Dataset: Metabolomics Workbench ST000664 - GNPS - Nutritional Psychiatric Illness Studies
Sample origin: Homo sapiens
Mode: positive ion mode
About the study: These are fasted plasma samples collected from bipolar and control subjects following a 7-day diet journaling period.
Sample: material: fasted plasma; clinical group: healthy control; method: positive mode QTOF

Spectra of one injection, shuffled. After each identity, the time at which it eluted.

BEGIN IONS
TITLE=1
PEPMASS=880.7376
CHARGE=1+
880.737 999 C56H98NO6+ (precursor)
877.910 6
863.713 152 C56H95O6+ (loss of NH3)
862.796 7
845.694 9
798.662 8
635.500 25
625.516 83
624.504 15
623.501 32 C41H67O4+
621.486 49 C41H65O4+
609.492 24 C40H65O4+
601.520 12 C39H69O4+
599.504 12 C39H67O4+
597.489 51 C39H65O4+
595.469 30
587.507 19
585.489 36 C38H65O4+
583.470 80 C38H63O4+
581.452 9
573.489 16 C37H65O4+
571.472 15 C37H63O4+
561.487 215 C36H65O4+
559.471 34 C36H63O4+
547.468 67
535.474 20 C34H63O4+
533.457 8
339.292 5
337.275 22 C21H37O3+
335.260 6
311.257 13
299.256 9
285.223 14 C20H29O+
267.211 9 C20H27+
201.165 10 C15H21+
END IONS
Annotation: Level 3: TG 53:7 | C56H94O6 | [M+NH4]+. Eluted at 9.87 min.

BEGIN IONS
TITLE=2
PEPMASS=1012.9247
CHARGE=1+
1012.918 999 C65H122NO6+ (precursor)
995.897 82 C65H119O6+ (loss of NH3)
994.973 16
927.826 18 C59H109NO6+•
819.056 12
741.683 7
739.654 12
717.674 11 C47H89O4+
717.647 6
715.659 161 C47H87O4+
713.646 102 C47H85O4+
711.640 15
691.658 7 C45H87O4+
689.658 10
689.635 14
687.631 24 C45H83O4+
687.601 6
657.591 5
657.566 6
629.555 9 C41H73O4+
627.542 27
603.537 18 C39H71O4+
601.519 67 C39H69O4+
599.505 54 C39H67O4+
263.243 5
END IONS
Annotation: triacylglycerol; TG 62:4; C65H118O6; [M+NH4]+. Eluted at 11.46 min.

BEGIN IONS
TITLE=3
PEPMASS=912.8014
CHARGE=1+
895.735 297
877.731 39
639.495 31
625.518 122 C41H69O4+
613.486 51 C39H65O5+
603.534 443 C39H71O4+
601.518 686 C39H69O4+
599.499 62
597.487 41 C39H65O4+
577.519 999 C37H69O4+
575.505 71 C37H67O4+
339.287 22
END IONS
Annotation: [M+NH4]+ of TG 55:5, C58H102O6 (rule-based lipid annotation). Eluted at 9.92 min.

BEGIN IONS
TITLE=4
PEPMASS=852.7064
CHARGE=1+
852.710 999 C54H94NO6+ (precursor)
849.990 7
835.683 96 C54H91O6+ (loss of NH3)
817.666 9
635.516 8
623.511 36 C37H69NO6+•
621.500 10
607.481 6
601.518 7
599.507 26 C39H67O4+
597.491 269 C39H65O4+
595.475 41 C39H63O4+
593.448 6
581.461 14
569.464 7
567.444 16 C37H59O4+
559.477 6
557.458 24 C36H61O4+
555.446 20
553.420 9
547.481 9
533.460 52
531.442 26 C34H59O4+
507.441 111 C32H59O4+
339.289 7
337.275 14 C21H37O3+
311.257 14 C19H35O3+
257.212 7
221.190 9
END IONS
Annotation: C54H94NO6+; most likely C54H90O6 as [M+NH4]+. No structure assigned. Eluted at 9.66 min.

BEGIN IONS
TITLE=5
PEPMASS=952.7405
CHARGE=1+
952.744 999 C62H98NO6+ (precursor)
949.760 8
935.708 21
921.696 37 C61H93O6+ (loss of CH5N)
921.668 20
852.638 7
845.543 10
822.703 6 C53H92NO5+
758.607 14 C50H80NO4+
758.564 54
695.500 116
669.475 11
667.460 6
607.511 8 C41H67O3+
607.471 107 C40H63O4+
385.278 12 C28H35N+•
184.074 6
59.063 9
END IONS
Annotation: Level 3: TG 59:13 | C62H94O6 | [M+NH4]+. Eluted at 9.71 min.

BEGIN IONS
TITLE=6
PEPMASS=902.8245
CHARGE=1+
902.812 999 C57H108NO6+ (precursor)
885.800 29
605.547 30
603.534 813 C39H71O4+
601.522 28
END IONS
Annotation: C57H108NO6+; most likely C57H104O6 as [M+NH4]+. No structure assigned. Eluted at 15.77 min.

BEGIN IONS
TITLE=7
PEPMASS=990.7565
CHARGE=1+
990.750 999 C65H100NO6+ (precursor)
987.571 9
973.732 44 C65H97O6+ (loss of NH3)
796.648 13 C50H86NO6+
695.501 19 C47H67O4+
671.502 100 C45H67O4+
669.486 90 C45H65O4+
647.495 12
645.486 189 C43H65O4+
385.274 20 C25H37O3+
361.271 9
359.258 10 C23H35O3+
311.237 7
269.226 8 C20H29+
203.181 7
201.164 8 C15H21+
END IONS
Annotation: C65H100NO6+; most likely C65H96O6 as [M+NH4]+. No structure assigned. Class: Glycerolipids. Eluted at 9.72 min.

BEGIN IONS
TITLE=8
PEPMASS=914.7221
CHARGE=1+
914.723 999 C59H96NO6+ (precursor)
911.793 12
897.706 56
671.505 6
669.494 23
649.514 14
647.505 40 C43H67O4+
645.490 6
623.505 6
615.500 7 C39H67O5+
601.520 9 C39H69O4+
599.520 5
595.472 122 C39H63O4+
577.513 6
575.500 6
571.478 8
569.457 158 C37H61O4+
311.239 8 C22H31O+
285.242 25 C17H33O3+
267.212 5
END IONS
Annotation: Level 3: TG 56:11 | C59H92O6 | [M+NH4]+. Only the total of carbons and double bonds is known. Eluted at 9.67 min.

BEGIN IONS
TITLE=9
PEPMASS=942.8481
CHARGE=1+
942.844 999 C60H112NO6+ (precursor)
925.858 22
925.822 53 C60H109O6+ (loss of NH3)
924.909 49
884.785 16
884.753 17
857.765 17
685.608 8
671.603 8
669.595 13
659.598 15 C43H79O4+
657.580 17 C43H77O4+
655.563 9
647.581 13
645.578 184
643.564 133 C42H75O4+
642.549 8
641.547 22
633.573 8
631.561 9
629.544 16
627.531 14
619.566 15 C40H75O4+
619.543 8
615.523 11
605.546 65
603.523 10
602.524 9
601.518 96 C39H69O4+
599.501 32 C39H67O4+
579.530 59
577.518 67 C37H69O4+
573.482 11
551.497 10
341.304 10 C21H41O3+
337.279 8
END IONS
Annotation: Level 3: TG 57:4 | C60H108O6 | [M+NH4]+. Eluted at 10.86 min.

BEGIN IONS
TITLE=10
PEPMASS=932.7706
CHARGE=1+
932.767 999 C60H102NO6+ (precursor)
929.780 14
915.742 138 C60H99O6+ (loss of NH3)
914.826 51
897.731 9
649.517 54 C43H69O4+
647.502 120 C43H67O4+
645.483 10
637.519 10
635.502 66 C42H67O4+
633.486 24 C42H65O4+
623.501 8
613.520 12
611.504 26 C40H67O4+
601.515 8
599.501 17 C39H67O4+
589.517 23 C38H69O4+
587.503 386 C38H67O4+
585.487 9
385.274 11
339.290 18 C21H39O3+
337.273 50 C21H37O3+
325.275 8
311.237 22 C22H31O+
293.227 13
251.237 11
END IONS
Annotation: Level 3: TG 57:9 | C60H98O6 | [M+NH4]+. Sum composition; the individual chains are not resolved. Eluted at 10.08 min.

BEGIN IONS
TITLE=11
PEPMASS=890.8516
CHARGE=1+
887.973 32
873.890 32
873.827 261 C57H109O5+ (loss of NH3)
873.792 48
873.755 21
873.721 42
855.757 31
808.582 71
673.642 86
647.641 96
645.625 274
633.587 27
619.606 409 C41H79O3+
617.658 27
617.591 999 C41H77O3+
617.538 40
610.593 35
605.547 93
603.542 153
603.515 77
593.589 735 C39H77O3+
591.573 963 C39H75O3+
591.498 65
589.596 26
589.549 299
577.514 65
575.522 43
575.505 118
575.484 85
565.546 115
563.547 34
549.492 71
547.485 59
547.458 25
369.355 62
313.287 25
END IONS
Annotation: Ion formula C57H112NO5+; adduct and structure open. Another ion of the same compound would help confirm this. Eluted at 11.33 min.

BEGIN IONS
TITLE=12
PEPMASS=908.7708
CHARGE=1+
908.766 999 C58H102NO6+ (precursor)
905.854 18
901.725 10
891.742 184 C58H99O6+ (loss of NH3)
890.834 18
873.727 15
826.695 21 C52H92NO6+ (loss of C6H10)
653.551 9
651.533 11
649.519 82 C43H69O4+
637.516 16 C42H69O4+
635.504 59 C42H67O4+
625.517 21 C41H69O4+
623.505 94 C41H67O4+
621.489 48 C41H65O4+
611.502 65 C40H67O4+
609.487 98 C40H65O4+
603.531 8
589.519 235 C38H69O4+
587.502 74 C38H67O4+
575.502 72 C37H67O4+
563.503 388 C36H67O4+
561.486 35 C36H65O4+
549.485 12
339.290 40 C21H39O3+
337.275 17 C21H37O3+
327.289 9
325.275 9
313.273 13
311.237 27 C22H31O+
299.256 10
293.226 11
285.223 16 C20H29O+
267.212 12
251.237 9
201.164 12
END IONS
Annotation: triacylglycerol; TG 55:7; C58H98O6; [M+NH4]+. Eluted at 10.18 min.

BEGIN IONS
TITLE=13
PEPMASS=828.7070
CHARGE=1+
828.705 999 C52H94NO6+ (precursor)
811.679 113 C52H91O6+ (loss of NH3)
810.772 13
810.740 9
793.680 13
601.519 10
599.505 127 C39H67O4+
597.487 41 C39H65O4+
587.496 9
585.490 12 C38H65O4+
583.457 8
575.502 10
573.484 280
571.471 76 C37H63O4+
569.454 22
561.484 15
557.460 33 C36H61O4+
548.535 12
547.481 16
546.518 7
545.475 7
545.447 26
543.429 20
535.471 15 C34H63O4+
533.459 69 C34H61O4+
531.439 100 C34H59O4+
529.417 12
519.437 7
517.430 9
507.441 18 C32H59O4+
493.419 8
337.274 15 C21H37O3+
311.259 7
263.239 8
261.220 10
221.189 10
END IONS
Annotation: triacylglycerol; TG 49:5; C52H90O6; [M+NH4]+. Eluted at 9.70 min.

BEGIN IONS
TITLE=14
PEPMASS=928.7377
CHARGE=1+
928.741 999 C60H98NO6+ (precursor)
911.714 60 C60H95O6+ (loss of NH3)
893.632 5
846.670 13 C55H90O6+•
673.520 20 C45H69O4+
671.509 14
669.486 13 C45H65O4+
649.523 7
647.503 8 C43H67O4+
645.487 19 C43H65O4+
629.466 6
621.505 5 C45H65O+
609.484 107
607.477 11
595.476 8
585.483 10
583.470 119 C38H63O4+
359.257 7 C23H35O3+
325.271 6
299.261 16 C21H33N+•
293.226 5 C22H29+
267.210 6 C20H27+
201.162 7
END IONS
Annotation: Level 3: TG 57:11 | C60H94O6 | [M+NH4]+. Eluted at 9.75 min.

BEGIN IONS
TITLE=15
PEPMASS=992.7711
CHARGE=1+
992.764 999 C65H102NO6+ (precursor)
989.582 53
975.742 243 C65H99O6+ (loss of NH3)
957.727 23
695.504 225 C47H67O4+
671.500 23
649.522 49 C43H69O4+
647.501 839 C43H67O4+
645.483 38
385.274 31
337.274 85 C21H37O3+
311.238 71 C22H31O+
293.227 54 C22H29+
263.238 19
227.180 18
END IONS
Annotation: Lipid: TG 62:14 (C65H98O6, [M+NH4]+). Only the total of carbons and double bonds is known. Eluted at 9.84 min.

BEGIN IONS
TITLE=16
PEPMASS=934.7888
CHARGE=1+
934.784 999 C60H104NO6+ (precursor)
917.756 121 C60H101O6+ (loss of NH3)
916.849 44
899.756 9
852.709 68 C54H94NO6+ (loss of C6H10)
651.531 15
649.515 80
647.505 60 C43H67O4+
637.516 78
635.502 63 C42H67O4+
625.517 14
623.506 10
615.534 27 C40H71O4+
613.518 11
601.517 52
589.519 388 C38H69O4+
587.500 41
575.500 41
339.289 21 C21H39O3+
337.274 14
311.237 22 C22H31O+
293.226 10
END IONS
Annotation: Lipid: TG 57:8 (C60H100O6, [M+NH4]+). Eluted at 10.21 min.

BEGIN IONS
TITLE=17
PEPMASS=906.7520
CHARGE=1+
906.751 999 C58H100NO6+ (precursor)
903.863 6
903.832 7
889.729 174 C58H97O6+ (loss of NH3)
871.715 11 C58H95O5+ (loss of H2O + NH3)
824.678 24 C52H90NO6+ (loss of C6H10)
651.535 51 C43H71O4+
649.520 19 C43H69O4+
647.501 31
639.497 6
635.502 23 C42H67O4+
633.486 12 C42H65O4+
623.501 30 C41H67O4+
621.487 121 C41H65O4+
611.503 21 C40H67O4+
609.487 99 C40H65O4+
607.469 13
601.514 13
587.503 268 C38H67O4+
585.485 51
573.484 46
561.488 157 C36H65O4+
559.475 14 C36H63O4+
547.468 6
359.259 9
339.291 9
337.274 64 C21H37O3+
325.274 15 C20H37O3+
311.241 11
285.222 19 C20H29O+
267.213 15
263.239 7
251.237 13 C17H31O+
233.228 6
201.164 13 C15H21+
135.117 6
END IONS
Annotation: Lipid: TG 55:8 (C58H96O6, [M+NH4]+). Eluted at 9.96 min.

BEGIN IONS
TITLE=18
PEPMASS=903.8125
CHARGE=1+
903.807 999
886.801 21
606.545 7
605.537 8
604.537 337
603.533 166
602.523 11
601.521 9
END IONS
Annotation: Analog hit: TG 52:3 | [M+NH4]+ | delta +29.0265 | +CH3N. Ion C56H107N2O6+, neutral C56H103NO6. The formula is firmer than the structure. Eluted at 13.87 min.
